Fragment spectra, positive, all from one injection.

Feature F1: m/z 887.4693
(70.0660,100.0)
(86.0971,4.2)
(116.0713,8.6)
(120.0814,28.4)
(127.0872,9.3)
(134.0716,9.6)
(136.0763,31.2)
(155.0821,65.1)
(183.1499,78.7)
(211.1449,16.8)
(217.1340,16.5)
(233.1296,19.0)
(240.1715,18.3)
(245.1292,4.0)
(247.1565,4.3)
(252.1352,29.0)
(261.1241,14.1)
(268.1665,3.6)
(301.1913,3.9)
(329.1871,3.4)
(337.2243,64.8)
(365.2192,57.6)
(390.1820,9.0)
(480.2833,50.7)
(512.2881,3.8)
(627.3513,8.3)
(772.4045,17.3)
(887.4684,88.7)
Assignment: C46H63N8O10+; most likely C46H62N8O10 as [M+H]+. No structure assigned. Eluted at 10.5 min.
Structure candidates for C46H62N8O10 [M+H]+, most likely first: CCC(C)C(NC(=O)C1CCCN1C(=O)CNC(=O)C1CCCN1C(=O)C(Cc1ccccc1)NC(=O)C1CCCN1C(=O)C(N)Cc1ccc(O)cc1)C(=O)N1CCCC1C(=O)O (0.49); CC(C)CC(NC(=O)C1CCCN1C(=O)CNC(=O)C1CCCN1C(=O)C(Cc1ccccc1)NC(=O)C1CCCN1C(=O)C(N)Cc1ccc(O)cc1)C(=O)N1CCCC1C(=O)O (in silico) (0.04); none of these (0.47)
Peak assignments: 70.0660 = C4H8N+; 86.0971 = C5H12N+; 116.0713 = C5H10NO2+; 120.0814 = C8H10N+; 127.0872 = C6H11N2O+; 134.0716 = C7H8N3+; 136.0763 = C8H10NO+; 155.0821 = C7H11N2O2+; 183.1499 = C10H19N2O+; 211.1449 = C11H19N2O2+; 217.1340 = C13H17N2O+; 233.1296 = C13H17N2O2+; 240.1715 = C12H22N3O2+; 245.1292 = C14H17N2O2+; 247.1565 = C13H19N4O+; 252.1352 = C12H18N3O3+; 261.1241 = C14H17N2O3+; 390.1820 = C23H24N3O3+; 772.4045 = C41H54N7O8+; 887.4684 = C46H63N8O10+ (precursor)

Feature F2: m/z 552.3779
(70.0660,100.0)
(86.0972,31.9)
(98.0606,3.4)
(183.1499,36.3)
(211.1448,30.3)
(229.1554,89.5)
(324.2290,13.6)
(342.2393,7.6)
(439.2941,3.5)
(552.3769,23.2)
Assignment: C28H50N5O6+; most likely C28H49N5O6 as [M+H]+. No structure assigned. Eluted at 10.3 min.
Structure candidates for C28H49N5O6 [M+H]+, most likely first: CC(C)CC(N)C(=O)N1CCCC1C(=O)NC(CC(C)C)C(=O)N1CCCC1C(=O)NC(CC(C)C)C(=O)O (0.22); CCC(C)C(N)C(=O)N1CCCC1C(=O)NC(C(=O)N1CCCC1C(=O)NC(C(=O)O)C(C)CC)C(C)CC (in silico) (0.14); none of these (0.64)
Peak assignments: 70.0660 = C4H8N+; 86.0972 = C5H12N+; 183.1499 = C10H19N2O+; 211.1448 = C11H19N2O2+; 229.1554 = C11H21N2O3+; 324.2290 = C17H30N3O3+; 342.2393 = C17H32N3O4+; 552.3769 = C28H50N5O6+ (precursor)

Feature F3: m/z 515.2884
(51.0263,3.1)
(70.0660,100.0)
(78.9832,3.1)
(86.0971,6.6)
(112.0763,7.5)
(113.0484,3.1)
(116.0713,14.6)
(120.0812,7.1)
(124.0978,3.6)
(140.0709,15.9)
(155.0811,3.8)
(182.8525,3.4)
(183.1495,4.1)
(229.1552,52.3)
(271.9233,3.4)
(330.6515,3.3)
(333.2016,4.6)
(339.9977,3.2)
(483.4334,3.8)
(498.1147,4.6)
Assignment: C27H39N4O6+; most likely C27H38N4O6 as [M+H]+. No structure assigned. Eluted at 9.9 min.
Peak assignments: 70.0660 = C4H8N+; 86.0971 = C5H12N+; 112.0763 = C6H10NO+; 116.0713 = C5H10NO2+; 120.0812 = C8H10N+; 140.0709 = C7H10NO2+; 183.1495 = C10H19N2O+; 229.1552 = C11H21N2O3+

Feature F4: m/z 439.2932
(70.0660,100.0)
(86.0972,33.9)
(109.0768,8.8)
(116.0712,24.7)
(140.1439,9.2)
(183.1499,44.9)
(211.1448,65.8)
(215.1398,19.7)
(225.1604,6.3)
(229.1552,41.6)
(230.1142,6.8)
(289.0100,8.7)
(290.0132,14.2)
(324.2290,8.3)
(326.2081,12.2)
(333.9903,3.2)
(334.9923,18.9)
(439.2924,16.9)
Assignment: C22H39N4O5+; most likely C22H38N4O5 as [M+H]+. No structure assigned. Eluted at 11.0 min.
Structure candidates for C22H38N4O5 [M+H]+, most likely first: CC(C)CC(N)C(=O)N1CCCC1C(=O)N1CCCC1C(=O)NC(CC(C)C)C(=O)O (0.04); CCC(C)C(NC(=O)C1CCCN1C(=O)C1CCCN1C(=O)C(N)CC(C)C)C(=O)O (in silico) (0.04); CCC(C)C(N)C(=O)N1CCCC1C(=O)N1CCCC1C(=O)NC(C(=O)O)C(C)CC (in silico) (0.03); CCC(C)C(N)C(=O)N1CCCC1C(=O)N1CCCC1C(=O)NC(CC(C)C)C(=O)O (in silico) (0.03); none of these (0.86)
Peak assignments: 70.0660 = C4H8N+; 86.0972 = C5H12N+; 109.0768 = C6H9N2+; 116.0712 = C5H10NO2+; 140.1439 = C9H18N+; 183.1499 = C10H19N2O+; 211.1448 = C11H19N2O2+; 215.1398 = C10H19N2O3+; 225.1604 = C12H21N2O2+; 229.1552 = C11H21N2O3+; 230.1142 = C9H16N3O4+; 324.2290 = C17H30N3O3+; 326.2081 = C16H28N3O4+; 439.2924 = C22H39N4O5+ (precursor)

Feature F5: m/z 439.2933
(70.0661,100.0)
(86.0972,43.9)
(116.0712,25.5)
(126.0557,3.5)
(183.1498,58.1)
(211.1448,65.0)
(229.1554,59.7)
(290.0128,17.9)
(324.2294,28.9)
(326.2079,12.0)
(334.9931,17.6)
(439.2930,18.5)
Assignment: C22H39N4O5+; most likely C22H38N4O5 as [M+H]+. No structure assigned. Eluted at 10.7 min.
Structure candidates for C22H38N4O5 [M+H]+, most likely first: CC(C)CC(N)C(=O)N1CCCC1C(=O)N1CCCC1C(=O)NC(CC(C)C)C(=O)O (0.04); CCC(C)C(NC(=O)C1CCCN1C(=O)C1CCCN1C(=O)C(N)CC(C)C)C(=O)O (in silico) (0.04); CCC(C)C(N)C(=O)N1CCCC1C(=O)N1CCCC1C(=O)NC(C(=O)O)C(C)CC (in silico) (0.03); CCC(C)C(N)C(=O)N1CCCC1C(=O)N1CCCC1C(=O)NC(CC(C)C)C(=O)O (in silico) (0.03); none of these (0.86)
Peak assignments: 70.0661 = C4H8N+; 86.0972 = C5H12N+; 116.0712 = C5H10NO2+; 183.1498 = C10H19N2O+; 211.1448 = C11H19N2O2+; 229.1554 = C11H21N2O3+; 324.2294 = C17H30N3O3+; 326.2079 = C16H28N3O4+; 439.2930 = C22H39N4O5+ (precursor)

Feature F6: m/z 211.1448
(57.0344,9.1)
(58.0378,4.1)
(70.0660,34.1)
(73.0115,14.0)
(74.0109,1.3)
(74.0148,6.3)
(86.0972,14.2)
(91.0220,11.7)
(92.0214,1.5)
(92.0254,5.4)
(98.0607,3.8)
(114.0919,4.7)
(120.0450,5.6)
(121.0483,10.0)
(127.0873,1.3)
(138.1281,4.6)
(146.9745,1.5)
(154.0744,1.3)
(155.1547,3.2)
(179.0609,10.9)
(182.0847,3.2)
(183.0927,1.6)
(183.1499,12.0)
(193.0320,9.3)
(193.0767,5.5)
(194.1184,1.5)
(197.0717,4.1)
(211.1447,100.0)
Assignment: The ion is C11H19N2O2+. Likely class: Carboxylic acids and derivatives. Possibly formed in the source. Eluted at 11.0 min.
Peak assignments: 57.0344 = C3H5O+; 70.0660 = C4H8N+; 86.0972 = C5H12N+; 98.0607 = C5H8NO+; 114.0919 = C6H12NO+ (C5H7NO lost); 138.1281 = C9H16N+ (C2H3NO2 lost); 155.1547 = C9H19N2+ (C2O2 lost); 183.1499 = C10H19N2O+ (CO lost); 194.1184 = C11H16NO2+ (NH3 lost); 211.1447 = C11H19N2O2+ (precursor)

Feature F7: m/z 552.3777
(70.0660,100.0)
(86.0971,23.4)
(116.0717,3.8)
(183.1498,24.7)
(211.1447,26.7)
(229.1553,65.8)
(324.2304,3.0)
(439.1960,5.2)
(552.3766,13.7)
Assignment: C28H50N5O6+; most likely C28H49N5O6 as [M+H]+. No structure assigned. Eluted at 11.0 min.
Structure candidates for C28H49N5O6 [M+H]+, most likely first: CC(C)CC(N)C(=O)N1CCCC1C(=O)NC(CC(C)C)C(=O)N1CCCC1C(=O)NC(CC(C)C)C(=O)O (0.22); CCC(C)C(N)C(=O)N1CCCC1C(=O)NC(C(=O)N1CCCC1C(=O)NC(C(=O)O)C(C)CC)C(C)CC (in silico) (0.14); none of these (0.64)
Peak assignments: 70.0660 = C4H8N+; 86.0971 = C5H12N+; 183.1498 = C10H19N2O+; 211.1447 = C11H19N2O2+; 229.1553 = C11H21N2O3+; 552.3766 = C28H50N5O6+ (precursor)

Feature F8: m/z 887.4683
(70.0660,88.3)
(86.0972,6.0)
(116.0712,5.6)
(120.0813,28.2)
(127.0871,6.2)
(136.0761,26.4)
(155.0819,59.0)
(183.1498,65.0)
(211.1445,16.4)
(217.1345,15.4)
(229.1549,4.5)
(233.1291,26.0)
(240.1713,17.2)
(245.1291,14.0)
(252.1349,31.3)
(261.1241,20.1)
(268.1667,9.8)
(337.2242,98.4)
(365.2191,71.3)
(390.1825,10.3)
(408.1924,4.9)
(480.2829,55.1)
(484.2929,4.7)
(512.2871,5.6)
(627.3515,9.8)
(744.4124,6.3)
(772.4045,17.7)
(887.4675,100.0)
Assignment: C46H63N8O10+; most likely C46H62N8O10 as [M+H]+. No structure assigned. Eluted at 10.1 min.
Structure candidates for C46H62N8O10 [M+H]+, most likely first: CCC(C)C(NC(=O)C1CCCN1C(=O)CNC(=O)C1CCCN1C(=O)C(Cc1ccccc1)NC(=O)C1CCCN1C(=O)C(N)Cc1ccc(O)cc1)C(=O)N1CCCC1C(=O)O (0.49); CC(C)CC(NC(=O)C1CCCN1C(=O)CNC(=O)C1CCCN1C(=O)C(Cc1ccccc1)NC(=O)C1CCCN1C(=O)C(N)Cc1ccc(O)cc1)C(=O)N1CCCC1C(=O)O (in silico) (0.04); none of these (0.47)
Peak assignments: 70.0660 = C4H8N+; 86.0972 = C5H12N+; 116.0712 = C5H10NO2+; 120.0813 = C8H10N+; 127.0871 = C6H11N2O+; 136.0761 = C8H10NO+; 155.0819 = C7H11N2O2+; 183.1498 = C10H19N2O+; 211.1445 = C11H19N2O2+; 217.1345 = C13H17N2O+; 229.1549 = C11H21N2O3+; 233.1291 = C13H17N2O2+; 240.1713 = C12H22N3O2+; 245.1291 = C14H17N2O2+; 252.1349 = C12H18N3O3+; 261.1241 = C14H17N2O3+; 268.1667 = C13H22N3O3+; 390.1825 = C23H24N3O3+; 512.2871 = C26H42NO9+; 772.4045 = C41H54N7O8+; 887.4675 = C46H63N8O10+ (precursor)

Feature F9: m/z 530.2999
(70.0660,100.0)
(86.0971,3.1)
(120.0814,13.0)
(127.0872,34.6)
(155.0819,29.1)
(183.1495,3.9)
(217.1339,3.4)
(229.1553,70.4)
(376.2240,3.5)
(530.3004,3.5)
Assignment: C27H40N5O6+; most likely C27H39N5O6 as [M+H]+. No structure assigned. Eluted at 11.2 min.
Structure candidates for C27H39N5O6 [M+H]+, most likely first: CCC(C)C(NC(=O)C1CCCN1C(=O)C(Cc1ccccc1)NC(=O)C1CCCN1C(=O)CN)C(=O)O (0.49); CC(C)CC(NC(=O)C1CCCN1C(=O)C(Cc1ccccc1)NC(=O)C1CCCN1C(=O)CN)C(=O)O (0.21); none of these (0.30)
Peak assignments: 70.0660 = C4H8N+; 120.0814 = C8H10N+; 127.0872 = C6H11N2O+; 155.0819 = C7H11N2O2+; 229.1553 = C11H21N2O3+; 530.3004 = C27H40N5O6+ (precursor)

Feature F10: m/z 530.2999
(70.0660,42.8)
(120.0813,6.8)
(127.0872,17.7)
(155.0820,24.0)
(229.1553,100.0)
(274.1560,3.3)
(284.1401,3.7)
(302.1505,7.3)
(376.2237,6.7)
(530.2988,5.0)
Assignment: C27H40N5O6+; most likely C27H39N5O6 as [M+H]+. No structure assigned. Likely class: Polypeptides. Eluted at 10.5 min.
Structure candidates for C27H39N5O6 [M+H]+, most likely first: CCC(C)C(NC(=O)C1CCCN1C(=O)C(Cc1ccccc1)NC(=O)C1CCCN1C(=O)CN)C(=O)O (0.49); CC(C)CC(NC(=O)C1CCCN1C(=O)C(Cc1ccccc1)NC(=O)C1CCCN1C(=O)CN)C(=O)O (0.21); none of these (0.30)
Peak assignments: 70.0660 = C4H8N+; 120.0813 = C8H10N+; 127.0872 = C6H11N2O+; 155.0820 = C7H11N2O2+; 229.1553 = C11H21N2O3+; 302.1505 = C16H20N3O3+; 376.2237 = C20H30N3O4+; 530.2988 = C27H40N5O6+ (precursor)

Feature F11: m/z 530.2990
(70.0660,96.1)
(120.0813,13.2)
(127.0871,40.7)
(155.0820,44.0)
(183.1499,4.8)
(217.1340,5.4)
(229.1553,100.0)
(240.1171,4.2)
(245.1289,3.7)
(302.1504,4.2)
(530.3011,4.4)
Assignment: C27H40N5O6+; most likely C27H39N5O6 as [M+H]+. No structure assigned. Eluted at 10.8 min.
Structure candidates for C27H39N5O6 [M+H]+, most likely first: CCC(C)C(NC(=O)C1CCCN1C(=O)C(Cc1ccccc1)NC(=O)C1CCCN1C(=O)CN)C(=O)O (0.49); CC(C)CC(NC(=O)C1CCCN1C(=O)C(Cc1ccccc1)NC(=O)C1CCCN1C(=O)CN)C(=O)O (0.21); none of these (0.30)
Peak assignments: 70.0660 = C4H8N+; 120.0813 = C8H10N+; 127.0871 = C6H11N2O+; 155.0820 = C7H11N2O2+; 183.1499 = C10H19N2O+; 217.1340 = C13H17N2O+; 229.1553 = C11H21N2O3+; 302.1504 = C16H20N3O3+; 530.3011 = C27H40N5O6+ (precursor)

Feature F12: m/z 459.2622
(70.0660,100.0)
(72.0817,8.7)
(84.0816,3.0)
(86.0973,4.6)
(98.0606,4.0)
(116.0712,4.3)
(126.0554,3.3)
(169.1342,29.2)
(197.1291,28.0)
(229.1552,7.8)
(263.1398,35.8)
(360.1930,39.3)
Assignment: C24H35N4O5+; most likely C24H34N4O5 as [M+H]+. No structure assigned. Eluted at 11.2 min.
Structure candidates for C24H34N4O5 [M+H]+, most likely first: CC(C)C(N)C(=O)N1CCCC1C(=O)N1CCCC1C(=O)NC(Cc1ccccc1)C(=O)O (in silico) (0.22); none of these (0.78)
Peak assignments: 70.0660 = C4H8N+; 72.0817 = C4H10N+; 86.0973 = C5H12N+; 116.0712 = C5H10NO2+; 169.1342 = C9H17N2O+; 197.1291 = C10H17N2O2+; 229.1552 = C11H21N2O3+; 263.1398 = C14H19N2O3+; 360.1930 = C19H26N3O4+ (C5H9NO lost)

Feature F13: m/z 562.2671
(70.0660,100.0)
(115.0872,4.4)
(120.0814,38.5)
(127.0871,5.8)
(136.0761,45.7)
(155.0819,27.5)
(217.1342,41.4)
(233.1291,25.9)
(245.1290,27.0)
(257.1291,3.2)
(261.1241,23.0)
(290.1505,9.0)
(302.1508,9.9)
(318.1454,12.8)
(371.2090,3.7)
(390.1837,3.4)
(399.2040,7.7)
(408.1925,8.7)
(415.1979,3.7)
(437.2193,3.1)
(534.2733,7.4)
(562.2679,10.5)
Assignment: C30H36N5O6+; most likely C30H35N5O6 as [M+H]+. No structure assigned. Eluted at 10.0 min.
Peak assignments: 70.0660 = C4H8N+; 115.0872 = C5H11N2O+; 120.0814 = C8H10N+; 127.0871 = C6H11N2O+; 136.0761 = C8H10NO+; 155.0819 = C7H11N2O2+; 217.1342 = C13H17N2O+; 233.1291 = C13H17N2O2+; 245.1290 = C14H17N2O2+; 261.1241 = C14H17N2O3+; 290.1505 = C15H20N3O3+; 302.1508 = C16H20N3O3+; 318.1454 = C16H20N3O4+; 399.2040 = C21H27N4O4+; 408.1925 = C23H26N3O4+; 534.2733 = C29H36N5O5+ (CO lost); 562.2679 = C30H36N5O6+ (precursor)

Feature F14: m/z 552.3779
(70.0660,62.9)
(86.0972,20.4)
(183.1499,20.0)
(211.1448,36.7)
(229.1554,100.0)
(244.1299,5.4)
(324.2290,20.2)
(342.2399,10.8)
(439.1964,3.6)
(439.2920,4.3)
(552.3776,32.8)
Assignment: C28H50N5O6+; most likely C28H49N5O6 as [M+H]+. No structure assigned. Eluted at 10.6 min.
Structure candidates for C28H49N5O6 [M+H]+, most likely first: CC(C)CC(N)C(=O)N1CCCC1C(=O)NC(CC(C)C)C(=O)N1CCCC1C(=O)NC(CC(C)C)C(=O)O (0.20); CCC(C)C(N)C(=O)N1CCCC1C(=O)NC(C(=O)N1CCCC1C(=O)NC(C(=O)O)C(C)CC)C(C)CC (in silico) (0.10); none of these (0.70)
Peak assignments: 70.0660 = C4H8N+; 86.0972 = C5H12N+; 183.1499 = C10H19N2O+; 211.1448 = C11H19N2O2+; 229.1554 = C11H21N2O3+; 244.1299 = C10H18N3O4+; 324.2290 = C17H30N3O3+; 342.2399 = C17H32N3O4+; 439.2920 = C22H39N4O5+; 552.3776 = C28H50N5O6+ (precursor)

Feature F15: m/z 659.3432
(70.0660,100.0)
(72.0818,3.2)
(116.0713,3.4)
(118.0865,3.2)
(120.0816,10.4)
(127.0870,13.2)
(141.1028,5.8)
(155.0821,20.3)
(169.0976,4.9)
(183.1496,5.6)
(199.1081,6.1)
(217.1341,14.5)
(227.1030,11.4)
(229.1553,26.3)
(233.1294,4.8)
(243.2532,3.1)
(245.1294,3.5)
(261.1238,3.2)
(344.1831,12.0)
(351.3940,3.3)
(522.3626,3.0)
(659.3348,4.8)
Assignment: C32H47N6O9+; most likely C32H46N6O9 as [M+H]+. No structure assigned. Eluted at 10.4 min.
Peak assignments: 70.0660 = C4H8N+; 120.0816 = C8H10N+; 127.0870 = C6H11N2O+; 141.1028 = C7H13N2O+; 155.0821 = C7H11N2O2+; 169.0976 = C8H13N2O2+; 183.1496 = C10H19N2O+; 199.1081 = C9H15N2O3+; 217.1341 = C13H17N2O+; 227.1030 = C10H15N2O4+; 229.1553 = C11H21N2O3+; 233.1294 = C13H17N2O2+; 344.1831 = C15H26N3O6+

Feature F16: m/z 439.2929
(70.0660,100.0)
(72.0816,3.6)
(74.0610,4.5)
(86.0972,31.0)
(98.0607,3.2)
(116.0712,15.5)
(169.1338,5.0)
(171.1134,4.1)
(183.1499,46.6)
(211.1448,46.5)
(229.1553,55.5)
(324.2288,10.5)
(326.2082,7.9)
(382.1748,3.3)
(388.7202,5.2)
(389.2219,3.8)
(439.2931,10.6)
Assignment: C22H39N4O5+; most likely C22H38N4O5 as [M+H]+. No structure assigned. Eluted at 9.9 min.
Structure candidates for C22H38N4O5 [M+H]+, most likely first: CC(C)CC(N)C(=O)N1CCCC1C(=O)N1CCCC1C(=O)NC(CC(C)C)C(=O)O (0.04); CCC(C)C(NC(=O)C1CCCN1C(=O)C1CCCN1C(=O)C(N)CC(C)C)C(=O)O (in silico) (0.04); CCC(C)C(N)C(=O)N1CCCC1C(=O)N1CCCC1C(=O)NC(C(=O)O)C(C)CC (in silico) (0.03); CCC(C)C(N)C(=O)N1CCCC1C(=O)N1CCCC1C(=O)NC(CC(C)C)C(=O)O (in silico) (0.03); none of these (0.86)
Peak assignments: 70.0660 = C4H8N+; 74.0610 = C3H8NO+; 86.0972 = C5H12N+; 116.0712 = C5H10NO2+; 169.1338 = C9H17N2O+; 171.1134 = C8H15N2O2+; 183.1499 = C10H19N2O+; 211.1448 = C11H19N2O2+; 229.1553 = C11H21N2O3+; 324.2288 = C17H30N3O3+; 326.2082 = C16H28N3O4+; 439.2931 = C22H39N4O5+ (precursor)

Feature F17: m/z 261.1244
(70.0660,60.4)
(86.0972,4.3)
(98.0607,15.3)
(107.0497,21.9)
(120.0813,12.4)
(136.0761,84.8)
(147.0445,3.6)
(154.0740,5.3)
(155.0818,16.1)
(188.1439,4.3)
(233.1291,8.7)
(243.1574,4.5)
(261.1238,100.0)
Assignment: [M+H]+ of cyclo(tyrosyl-prolyl) (C14H16N2O3); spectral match. O=C1C(Cc2ccc(O)cc2)N=C(O)C2CCCN12. Eluted at 11.3 min.
Peak assignments: 70.0660 = C4H8N+ pyrrolinium (proline/pyrrolidine immonium); 98.0607 = C5H8NO+; 107.0497 = C7H7O+ hydroxybenzyl; 136.0761 = C8H10NO+ tyrosine immonium; 147.0445 = C9H7O2+; 155.0818 = C7H11N2O2+ (piece *C1N=C(O)C2CCCN2C1=O); 233.1291 = C13H17N2O2+ (CO lost); 261.1238 = C14H17N2O3+ (precursor)

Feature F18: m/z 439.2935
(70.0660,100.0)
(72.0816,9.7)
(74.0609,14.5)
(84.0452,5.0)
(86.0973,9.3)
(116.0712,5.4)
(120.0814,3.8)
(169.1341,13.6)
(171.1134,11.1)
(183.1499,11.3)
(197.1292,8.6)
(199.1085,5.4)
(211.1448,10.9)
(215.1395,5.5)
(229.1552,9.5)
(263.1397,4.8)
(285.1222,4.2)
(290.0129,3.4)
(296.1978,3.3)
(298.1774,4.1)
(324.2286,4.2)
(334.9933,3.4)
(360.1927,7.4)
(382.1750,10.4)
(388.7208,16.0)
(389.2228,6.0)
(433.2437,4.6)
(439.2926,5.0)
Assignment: C22H39N4O5+; most likely C22H38N4O5 as [M+H]+. No structure assigned. Eluted at 10.3 min.
Peak assignments: 70.0660 = C4H8N+; 72.0816 = C4H10N+; 74.0609 = C3H8NO+; 84.0452 = C4H6NO+; 86.0973 = C5H12N+; 116.0712 = C5H10NO2+; 169.1341 = C9H17N2O+; 171.1134 = C8H15N2O2+; 183.1499 = C10H19N2O+; 197.1292 = C10H17N2O2+; 199.1085 = C9H15N2O3+; 211.1448 = C11H19N2O2+; 215.1395 = C10H19N2O3+; 229.1552 = C11H21N2O3+; 263.1397 = C14H19N2O3+; 298.1774 = C14H24N3O4+; 324.2286 = C17H30N3O3+; 439.2926 = C22H39N4O5+ (precursor)

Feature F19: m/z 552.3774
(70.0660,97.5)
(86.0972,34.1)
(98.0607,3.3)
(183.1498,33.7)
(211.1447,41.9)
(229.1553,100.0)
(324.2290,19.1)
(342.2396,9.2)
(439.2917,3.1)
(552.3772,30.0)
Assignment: C28H50N5O6+; most likely C28H49N5O6 as [M+H]+. No structure assigned. Eluted at 9.9 min.
Structure candidates for C28H49N5O6 [M+H]+, most likely first: CC(C)CC(N)C(=O)N1CCCC1C(=O)NC(CC(C)C)C(=O)N1CCCC1C(=O)NC(CC(C)C)C(=O)O (0.22); CCC(C)C(N)C(=O)N1CCCC1C(=O)NC(C(=O)N1CCCC1C(=O)NC(C(=O)O)C(C)CC)C(C)CC (in silico) (0.14); none of these (0.64)
Peak assignments: 70.0660 = C4H8N+; 86.0972 = C5H12N+; 183.1498 = C10H19N2O+; 211.1447 = C11H19N2O2+; 229.1553 = C11H21N2O3+; 324.2290 = C17H30N3O3+; 342.2396 = C17H32N3O4+; 552.3772 = C28H50N5O6+ (precursor)

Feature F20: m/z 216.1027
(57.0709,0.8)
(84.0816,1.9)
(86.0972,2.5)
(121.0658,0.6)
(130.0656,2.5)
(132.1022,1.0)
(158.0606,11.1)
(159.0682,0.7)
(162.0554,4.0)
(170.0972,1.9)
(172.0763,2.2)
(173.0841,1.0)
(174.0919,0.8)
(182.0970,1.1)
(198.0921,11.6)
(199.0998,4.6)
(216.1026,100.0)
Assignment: C13H14NO2+; most likely C13H13NO2 as [M+H]+. No structure assigned. Eluted at 10.4 min.
Peak assignments: 57.0709 = C4H9+; 84.0816 = C5H10N+; 121.0658 = C8H9O+ (C5H5NO lost); 130.0656 = C9H8N+ (C4H6O2 lost); 158.0606 = C10H8NO+ (C3H6O lost); 162.0554 = C9H8NO2+ (C4H6 lost); 170.0972 = C12H12N+ (CH2O2 lost); 172.0763 = C11H10NO+ (C2H4O lost); 174.0919 = C11H12NO+ (C2H2O lost); 198.0921 = C13H12NO+ (H2O lost); 199.0998 = C13H13NO+•; 216.1026 = C13H14NO2+ (precursor)

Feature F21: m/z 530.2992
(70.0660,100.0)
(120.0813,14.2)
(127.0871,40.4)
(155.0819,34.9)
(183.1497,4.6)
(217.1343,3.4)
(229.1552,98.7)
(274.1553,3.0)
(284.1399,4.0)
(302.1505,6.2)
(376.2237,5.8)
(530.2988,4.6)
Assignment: C27H40N5O6+; most likely C27H39N5O6 as [M+H]+. No structure assigned. Eluted at 10.2 min.
Structure candidates for C27H39N5O6 [M+H]+, most likely first: CCC(C)C(NC(=O)C1CCCN1C(=O)C(Cc1ccccc1)NC(=O)C1CCCN1C(=O)CN)C(=O)O (0.49); CC(C)CC(NC(=O)C1CCCN1C(=O)C(Cc1ccccc1)NC(=O)C1CCCN1C(=O)CN)C(=O)O (0.21); none of these (0.30)
Peak assignments: 70.0660 = C4H8N+; 120.0813 = C8H10N+; 127.0871 = C6H11N2O+; 155.0819 = C7H11N2O2+; 183.1497 = C10H19N2O+; 229.1552 = C11H21N2O3+; 302.1505 = C16H20N3O3+; 376.2237 = C20H30N3O4+; 530.2988 = C27H40N5O6+ (precursor)

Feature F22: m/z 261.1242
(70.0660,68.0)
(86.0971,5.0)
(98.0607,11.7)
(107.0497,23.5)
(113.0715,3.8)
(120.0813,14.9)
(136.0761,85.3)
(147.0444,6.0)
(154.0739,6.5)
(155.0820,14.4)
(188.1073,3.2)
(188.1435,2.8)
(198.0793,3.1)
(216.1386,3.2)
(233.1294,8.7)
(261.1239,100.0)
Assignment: [M+H]+, C14H16N2O3, C(c1ccc(O)cc1)C1N=C(O)C2CCCN2C1=O, cyclo(tyrosyl-prolyl) [level 2]. Eluted at 10.9 min.
Peak assignments: 70.0660 = C4H8N+ pyrrolinium (proline/pyrrolidine immonium); 98.0607 = C5H8NO+; 107.0497 = C7H7O+ hydroxybenzyl; 113.0715 = C5H9N2O+; 136.0761 = C8H10NO+ tyrosine immonium; 147.0444 = C9H7O2+; 155.0820 = C7H11N2O2+ (piece *C1N=C(O)C2CCCN2C1=O); 188.1073 = C12H14NO+ (C2H3NO2 lost); 233.1294 = C13H17N2O2+ (CO lost); 261.1239 = C14H17N2O3+ (precursor)

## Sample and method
Organism: Pseudomonas putida
Instrument: Q Exactive
Preparation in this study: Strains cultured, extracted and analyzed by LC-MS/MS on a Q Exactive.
Strain: NA-1
Dataset: Tiny Earth JGI strains Batch 1
